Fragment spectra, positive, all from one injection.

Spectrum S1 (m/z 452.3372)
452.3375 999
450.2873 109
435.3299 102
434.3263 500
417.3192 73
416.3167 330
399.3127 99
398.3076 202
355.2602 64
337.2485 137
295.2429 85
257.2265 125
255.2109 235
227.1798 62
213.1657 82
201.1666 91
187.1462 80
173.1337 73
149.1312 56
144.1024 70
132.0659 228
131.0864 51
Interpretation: The ion is C26H46NO5+. Confidence 0.94. Retention time: 4.8 min.
Assigned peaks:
  452.3375: C26H46NO5+ precursor
  434.3263: C26H44NO4+ loss of H2O
  416.3167: C26H42NO3+ loss of 2 H2O
  398.3076: C26H40NO2+ loss of 3 H2O
  257.2265: C19H29+
  227.1798: C17H23+
  144.1024: C7H14NO2+
  132.0659: C5H10NO3+
  131.0864: C10H11+

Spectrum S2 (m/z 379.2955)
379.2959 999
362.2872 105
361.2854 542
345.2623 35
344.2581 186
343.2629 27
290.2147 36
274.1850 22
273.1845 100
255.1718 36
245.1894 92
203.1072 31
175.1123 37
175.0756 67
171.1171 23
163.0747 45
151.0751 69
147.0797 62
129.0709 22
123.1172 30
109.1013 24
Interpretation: Likely formula C22H38N2O3 ([M+H]+, ion C22H39N2O3+). Confidence 0.79. Retention time: 4.8 min.
Assigned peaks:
  379.2959: C22H39N2O3+ precursor
  361.2854: C22H37N2O2+ loss of H2O
  344.2581: C22H34NO2+ loss of H2O + NH3
  255.1718: C13H23N2O3+
  245.1894: C17H25O+
  203.1072: C13H15O2+
  175.1123: C12H15O+
  175.0756: C11H11O2+
  171.1171: C13H15+
  163.0747: C10H11O2+
  151.0751: C9H11O2+
  147.0797: C10H11O+
  129.0709: C10H9+
  123.1172: C9H15+
  109.1013: C8H13+

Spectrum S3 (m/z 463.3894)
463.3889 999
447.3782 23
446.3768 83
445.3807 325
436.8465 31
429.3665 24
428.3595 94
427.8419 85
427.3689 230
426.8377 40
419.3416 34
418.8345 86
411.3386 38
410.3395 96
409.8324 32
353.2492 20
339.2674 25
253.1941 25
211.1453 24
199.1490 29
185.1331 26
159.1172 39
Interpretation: The ion is C28H51N2O3+. Confidence 1.00. Retention time: 4.8 min.
Assigned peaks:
  463.3889: C28H51N2O3+ precursor
  445.3807: C28H49N2O2+ loss of H2O
  427.3689: C28H47N2O+ loss of 2 H2O
  419.3416: C26H45NO3+•
  411.3386: C27H43N2O+ loss of CH8O2
  253.1941: C19H25+
  211.1453: C11H19N2O2+
  199.1490: C15H19+
  185.1331: C14H17+
  159.1172: C12H15+

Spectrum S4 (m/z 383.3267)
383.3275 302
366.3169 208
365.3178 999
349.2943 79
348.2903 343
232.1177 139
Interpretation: Likely formula C22H42N2O3 ([M+H]+, ion C22H43N2O3+). Confidence 0.94. Retention time: 4.9 min.
Assigned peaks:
  383.3275: C22H43N2O3+ precursor
  365.3178: C22H41N2O2+ loss of H2O
  348.2903: C22H38NO2+ loss of H2O + NH3

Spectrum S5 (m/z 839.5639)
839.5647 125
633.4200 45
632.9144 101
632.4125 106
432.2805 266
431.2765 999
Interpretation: The ion is C48H80NaO10+. Class: Steroids and steroid derivatives. Confidence 1.00. Retention time: 4.9 min.
Assigned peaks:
  839.5647: C48H80NaO10+ precursor
  431.2765: C24H40NaO5+

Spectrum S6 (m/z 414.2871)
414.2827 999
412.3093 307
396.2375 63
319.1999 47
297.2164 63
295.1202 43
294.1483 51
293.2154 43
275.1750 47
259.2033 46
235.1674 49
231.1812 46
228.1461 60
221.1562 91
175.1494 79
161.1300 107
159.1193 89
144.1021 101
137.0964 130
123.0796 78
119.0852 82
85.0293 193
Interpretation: CAR 15:2;O2, C22H39NO6, [M+H]+; acylcarnitine by its class-specific fragments. Retention time: 5.0 min.
Assigned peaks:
  414.2827: C22H40NO6+ precursor
  293.2154: C21H27N+•
  144.1021: C7H14NO2+
  137.0964: C9H13O+
  123.0796: C8H11O+
  119.0852: C9H11+
  85.0293: C4H5O2+

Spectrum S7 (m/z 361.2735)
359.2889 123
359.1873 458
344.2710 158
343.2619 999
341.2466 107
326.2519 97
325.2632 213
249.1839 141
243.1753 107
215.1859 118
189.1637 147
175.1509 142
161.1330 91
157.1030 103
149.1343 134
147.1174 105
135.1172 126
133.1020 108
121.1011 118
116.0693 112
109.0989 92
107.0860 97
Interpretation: The ion is C23H37O3+. Confidence 0.99. Retention time: 5.2 min.
Assigned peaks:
  344.2710: C23H36O2+•
  343.2619: C23H35O2+ loss of H2O
  249.1839: C16H25O2+
  243.1753: C17H23O+
  189.1637: C14H21+
  161.1330: C12H17+
  147.1174: C11H15+
  135.1172: C10H15+
  133.1020: C10H13+
  121.1011: C9H13+
  107.0860: C8H11+

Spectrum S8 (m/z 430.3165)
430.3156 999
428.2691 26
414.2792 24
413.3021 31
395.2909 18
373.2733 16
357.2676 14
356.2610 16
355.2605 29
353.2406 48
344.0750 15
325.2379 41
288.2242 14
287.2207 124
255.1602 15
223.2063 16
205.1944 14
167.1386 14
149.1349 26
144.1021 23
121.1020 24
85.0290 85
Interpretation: [M+H]+ of CAR 16:1;O2, C23H43NO6 (rule-based lipid annotation). Retention time: 5.3 min.
Assigned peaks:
  430.3156: C23H44NO6+ precursor
  357.2676: C23H35NO2+•
  325.2379: C19H33O4+
  287.2207: C16H31O4+
  255.1602: C14H23O4+
  223.2063: C15H27O+
  205.1944: C15H25+
  144.1021: C7H14NO2+
  121.1020: C9H13+
  85.0290: C4H5O2+

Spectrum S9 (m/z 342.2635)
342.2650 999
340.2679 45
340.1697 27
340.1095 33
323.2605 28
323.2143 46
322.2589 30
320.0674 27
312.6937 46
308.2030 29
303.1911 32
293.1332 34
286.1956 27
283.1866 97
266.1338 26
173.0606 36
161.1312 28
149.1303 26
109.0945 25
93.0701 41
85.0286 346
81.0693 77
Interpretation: The ion is C19H36NO4+. Confidence 0.91. Retention time: 5.5 min.
Assigned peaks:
  342.2650: C19H36NO4+ precursor
  93.0701: C7H9+
  85.0286: C4H5O2+
  81.0693: C6H9+

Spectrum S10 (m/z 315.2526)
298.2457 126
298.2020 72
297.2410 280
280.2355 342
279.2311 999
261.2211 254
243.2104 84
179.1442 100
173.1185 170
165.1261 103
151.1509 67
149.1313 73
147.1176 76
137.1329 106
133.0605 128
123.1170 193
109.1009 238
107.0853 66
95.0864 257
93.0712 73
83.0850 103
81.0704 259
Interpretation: The ion is C18H35O4+. Confidence 1.00. Retention time: 5.8 min.
Assigned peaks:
  279.2311: C18H31O2+ loss of 2 H2O
  261.2211: C18H29O+ loss of 3 H2O
  243.2104: C18H27+ loss of H8O4
  147.1176: C11H15+
  137.1329: C10H17+
  123.1170: C9H15+
  109.1009: C8H13+
  107.0853: C8H11+
  95.0864: C7H11+
  83.0850: C6H11+
  81.0704: C6H9+

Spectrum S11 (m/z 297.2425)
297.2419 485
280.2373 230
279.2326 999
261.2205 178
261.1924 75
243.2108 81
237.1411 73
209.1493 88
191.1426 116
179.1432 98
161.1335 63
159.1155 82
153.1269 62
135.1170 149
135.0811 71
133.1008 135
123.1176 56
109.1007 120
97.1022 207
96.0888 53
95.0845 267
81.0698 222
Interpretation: The ion is C18H33O3+. Confidence 1.00. Retention time: 5.8 min.
Assigned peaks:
  297.2419: C18H33O3+ precursor
  279.2326: C18H31O2+ loss of H2O
  261.2205: C18H29O+ loss of 2 H2O
  243.2108: C18H27+ loss of 3 H2O
  179.1432: C12H19O+
  161.1335: C12H17+
  153.1269: C10H17O+
  135.1170: C10H15+
  135.0811: C9H11O+
  133.1008: C10H13+
  123.1176: C9H15+
  109.1007: C8H13+
  97.1022: C7H13+
  81.0698: C6H9+

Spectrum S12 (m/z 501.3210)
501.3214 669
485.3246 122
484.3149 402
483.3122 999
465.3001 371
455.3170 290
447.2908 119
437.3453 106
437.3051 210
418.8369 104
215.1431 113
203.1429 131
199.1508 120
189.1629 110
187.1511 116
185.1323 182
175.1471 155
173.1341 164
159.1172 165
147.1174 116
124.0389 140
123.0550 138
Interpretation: The ion is C30H45O6+. Confidence 1.00. Retention time: 5.9 min.
Assigned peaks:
  501.3214: C30H45O6+ precursor
  483.3122: C30H43O5+ loss of H2O
  465.3001: C30H41O4+ loss of 2 H2O
  455.3170: C29H43O4+ loss of CH2O2
  447.2908: C30H39O3+ loss of 3 H2O
  437.3051: C29H41O3+ loss of CH2O2 + H2O
  215.1431: C15H19O+
  203.1429: C14H19O+
  189.1629: C14H21+
  185.1323: C14H17+
  159.1172: C12H15+
  147.1174: C11H15+

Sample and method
Organism: Mus musculus
MS platform: maXis
Preparation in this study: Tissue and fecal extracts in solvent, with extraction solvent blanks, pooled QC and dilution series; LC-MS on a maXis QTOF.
This injection: material: cecum; treatment: Streptococcus with saline
Study: CalTech murine model autism study
